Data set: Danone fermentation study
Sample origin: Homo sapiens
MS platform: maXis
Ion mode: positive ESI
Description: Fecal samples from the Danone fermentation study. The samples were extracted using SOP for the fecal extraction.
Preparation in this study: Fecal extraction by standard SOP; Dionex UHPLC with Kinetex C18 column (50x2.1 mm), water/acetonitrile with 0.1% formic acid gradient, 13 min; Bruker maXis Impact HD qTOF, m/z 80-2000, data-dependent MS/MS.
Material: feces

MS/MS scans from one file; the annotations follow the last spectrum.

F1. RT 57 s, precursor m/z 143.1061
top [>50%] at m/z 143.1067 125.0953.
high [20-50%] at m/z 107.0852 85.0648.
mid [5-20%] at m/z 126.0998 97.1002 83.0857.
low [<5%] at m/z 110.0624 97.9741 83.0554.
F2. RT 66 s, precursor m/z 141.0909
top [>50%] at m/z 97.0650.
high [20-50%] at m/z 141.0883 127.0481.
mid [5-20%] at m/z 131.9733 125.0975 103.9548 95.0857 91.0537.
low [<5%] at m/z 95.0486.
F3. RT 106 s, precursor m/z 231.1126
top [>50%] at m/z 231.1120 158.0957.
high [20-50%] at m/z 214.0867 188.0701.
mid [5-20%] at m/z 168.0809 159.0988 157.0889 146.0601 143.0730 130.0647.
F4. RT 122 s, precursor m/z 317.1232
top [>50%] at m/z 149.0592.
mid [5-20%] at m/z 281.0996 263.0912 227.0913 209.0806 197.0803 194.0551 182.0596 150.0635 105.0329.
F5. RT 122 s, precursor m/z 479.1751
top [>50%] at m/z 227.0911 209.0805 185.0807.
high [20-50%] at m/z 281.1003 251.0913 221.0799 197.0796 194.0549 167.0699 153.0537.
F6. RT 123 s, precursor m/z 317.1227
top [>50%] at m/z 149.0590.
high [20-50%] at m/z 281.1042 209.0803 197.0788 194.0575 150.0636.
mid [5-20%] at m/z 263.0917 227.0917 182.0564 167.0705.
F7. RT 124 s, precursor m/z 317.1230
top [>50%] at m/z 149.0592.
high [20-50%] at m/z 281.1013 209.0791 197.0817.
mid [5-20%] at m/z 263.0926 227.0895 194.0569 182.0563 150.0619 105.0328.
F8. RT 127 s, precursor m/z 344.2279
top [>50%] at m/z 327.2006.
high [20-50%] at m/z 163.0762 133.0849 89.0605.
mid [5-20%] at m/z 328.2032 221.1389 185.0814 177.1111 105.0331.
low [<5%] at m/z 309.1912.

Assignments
F1 (143.1061): Ion formula C8H15O2+; adduct and structure open. (p = 1.00).
Peaks: 83.0857: C6H11+ | 85.0648: C5H9O+ | 97.1002: C7H13+ | 107.0852: C8H11+ | 125.0953: C8H13O+ | 143.1067: C8H15O2+ (precursor)
F2 (141.0909): Ion formula C8H13O2+; adduct and structure open. (p = 0.96).
Peaks: 91.0537: C7H7+ | 95.0486: C6H7O+ | 95.0857: C7H11+ | 97.0650: C6H9O+
F3 (231.1126): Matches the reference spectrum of Tetrahydroharman-3-carboxylic acid. Formula C13H14N2O2, ion [M+H]+, structure CC1NC(C(=O)O)Cc2c1[nH]c1ccccc21. Stereochemistry is not determined.
Peaks: 130.0647: C9H8N+ indolylmethyl (quinolinium) | 143.0730: C10H9N+• | 146.0601: C9H8NO+ | 158.0957: C11H12N+ | 168.0809: C12H10N+ | 188.0701: C11H10NO2+ | 214.0867: C13H12NO2+ | 231.1120: C13H15N2O2+ (precursor)
F4 (317.1232): Ion formula C14H21O8+; adduct and structure open. May be an in-source fragment. (p = 0.94).
Peaks: 105.0329: C7H5O+ | 149.0592: C9H9O2+ | 197.0803: C10H13O4+ | 209.0806: C11H13O4+ | 227.0913: C11H15O5+ | 263.0912: C14H15O5+
F5 (479.1751): [M+H]+ of C20H30O13. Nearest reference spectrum Kelampayoside A, COc1cc(OC2OC(COC3OCC(O)(CO)C3O)C(O)C(O)C2O)cc(OC)c1OC; the fit is partial, so an isomer is as likely. Ambiguous: 2-[(3,4,5-trihydroxyoxan-2-yl)oxymethyl]-6-(3,4,5-trimethoxyphenoxy)oxane-3,4,5-triol (COc1cc(OC2OC(COC3OCC(O)C(O)C3O)C(O)C(O)C2O)cc(OC)c1OC) fits too.
Peaks: 153.0537: C8H9O3+ | 167.0699: C9H11O3+ | 185.0807: C9H13O4+ | 197.0796: C10H13O4+ | 209.0805: C11H13O4+ | 221.0799: C12H13O4+ | 227.0911: C11H15O5+ | 251.0913: C13H15O5+ | 281.1003: C14H17O6+
F6 (317.1227): Ion formula C14H21O8+; adduct and structure open. May be an in-source fragment.
Peaks: 149.0590: C9H9O2+ | 167.0705: C9H11O3+ | 182.0564: C9H10O4+• | 194.0575: C10H10O4+• | 209.0803: C11H13O4+ | 227.0917: C11H15O5+ | 263.0917: C14H15O5+
F7 (317.1230): Ion formula C14H21O8+; adduct and structure open. May be an in-source fragment.
Peaks: 105.0328: C7H5O+ | 149.0592: C9H9O2+ | 182.0563: C9H10O4+• | 194.0569: C10H10O4+• | 197.0817: C10H13O4+ | 281.1013: C14H17O6+
F8 (344.2279): Best structure, with high confidence: heptaethylene glycol, OCCOCCOCCOCCOCCOCCOCCO (C14H30O8, [M+NH4]+). (p = 0.92).
Candidates for C14H30O8 [M+NH4]+, with the chance of each: heptaethylene glycol, OCCOCCOCCOCCOCCOCCOCCO: 0.92 | not listed: 0.08
Peaks: 89.0605: C4H9O2+ (piece *CCOCCO) | 105.0331: C7H5O+ | 133.0849: C6H13O3+ (piece *CCOCCOCCO) | 177.1111: C8H17O4+ (piece *CCOCCOCCOCCO) | 185.0814: C9H13O4+ | 309.1912: C14H29O7+ | 327.2006: C14H31O8+
